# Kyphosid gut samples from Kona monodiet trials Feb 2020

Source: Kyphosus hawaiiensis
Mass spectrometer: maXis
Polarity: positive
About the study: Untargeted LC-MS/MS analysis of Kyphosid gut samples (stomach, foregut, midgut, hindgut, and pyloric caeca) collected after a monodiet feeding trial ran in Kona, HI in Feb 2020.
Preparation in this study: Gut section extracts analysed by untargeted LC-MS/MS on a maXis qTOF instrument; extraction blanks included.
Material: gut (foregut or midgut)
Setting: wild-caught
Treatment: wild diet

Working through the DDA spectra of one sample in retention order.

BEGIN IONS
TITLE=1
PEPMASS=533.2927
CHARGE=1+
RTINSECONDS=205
86.0976 16 C5H12N+
143.0822 15 C6H11N2O2+
171.0764 19 C7H11N2O3+
172.0727 12 C6H10N3O3+
173.1288 10 C8H17N2O2+
185.1643 16
188.1031 44 C7H14N3O3+
198.0873 100 C8H12N3O3+
199.0912 11
201.0872 11 C8H13N2O4+
201.1227 13
213.1586 12
216.0975 68 C8H14N3O4+
217.0823 13 C8H13N2O5+
227.1760 11 C12H23N2O2+
269.1600 15 C11H25O7+
297.1553 48 C12H25O8+
315.1661 32
END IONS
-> Likely formula C22H40N6O9 ([M+H]+, ion C22H41N6O9+). (p = 0.97)

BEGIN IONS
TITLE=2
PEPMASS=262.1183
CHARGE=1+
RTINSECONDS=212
103.0554 13 C8H7+
110.0723 4
116.0710 19 C5H10NO2+
120.0812 100 C8H10N+
121.0836 7
146.0602 10 C9H8NO+
170.0590 4
188.0699 10
END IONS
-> Likely formula C13H15N3O3 ([M+H]+, ion C13H16N3O3+). Class: Carboxylic acids and derivatives. (p = 0.94).
Chance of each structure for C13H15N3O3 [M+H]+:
Glycyl-tryptophan, NCC(=O)NC(Cc1c[nH]c2ccccc12)C(=O)O (0.36)
other (0.64)

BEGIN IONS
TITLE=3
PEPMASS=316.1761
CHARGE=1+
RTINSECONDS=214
81.0713 14
84.0450 11 C4H6NO+
85.0294 55 C4H5O2+
86.0980 47
109.0652 51 C7H9O+
110.0708 33
120.0810 15 C8H10N+
130.0649 19 C9H8N+
132.0812 11 C9H10N+
137.0599 100 C8H9O2+
144.1027 18 C7H14NO2+
146.0602 25 C9H8NO+
159.0930 21
159.1121 25
173.1280 54
188.0703 59
211.0972 17 C11H15O4+
316.1761 30 precursor
END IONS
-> CAR 8:2;O2, C15H25NO6, [M+H]+; acylcarnitine by its class-specific fragments.

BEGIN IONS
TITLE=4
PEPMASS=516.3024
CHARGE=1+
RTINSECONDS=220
86.0978 13
101.0725 4
128.1067 3
129.1026 5 C6H13N2O+
143.1181 5 C7H15N2O+
173.1288 82 C8H17N2O2+
174.1316 8
183.1488 5 C10H19N2O+
185.0935 4
187.1440 6 C9H19N2O2+
201.1232 61 C9H17N2O3+
202.1257 6
203.1024 100 C8H15N2O4+
204.1046 10
215.1384 7
229.1186 4 C10H17N2O4+
244.1640 4
316.1866 11 C14H26N3O5+
END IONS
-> Likely formula C23H41N5O8 ([M+H]+, ion C23H42N5O8+). Class: Polypeptides. (p = 0.95)

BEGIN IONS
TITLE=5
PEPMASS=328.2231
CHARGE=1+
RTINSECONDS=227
84.0450 13 C4H6NO+
85.0292 20 C4H5O2+
86.0974 75 C5H12N+
91.0550 12 C7H7+
110.0710 9 C5H8N3+
116.0714 11 C5H10NO2+
119.0497 22 C8H7O+
120.0819 30 C8H10N+
123.0811 9 C8H11O+
136.0757 100 C8H10NO+
137.0788 18
151.0753 16 C9H11O2+
156.0770 12 C6H10N3O2+
169.1315 13
183.1483 10
185.1653 26 C10H21N2O+
215.1397 44 C10H19N2O3+
229.0484 9
END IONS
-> Likely formula C16H29N3O4 ([M+H]+, ion C16H30N3O4+). (p = 0.93)
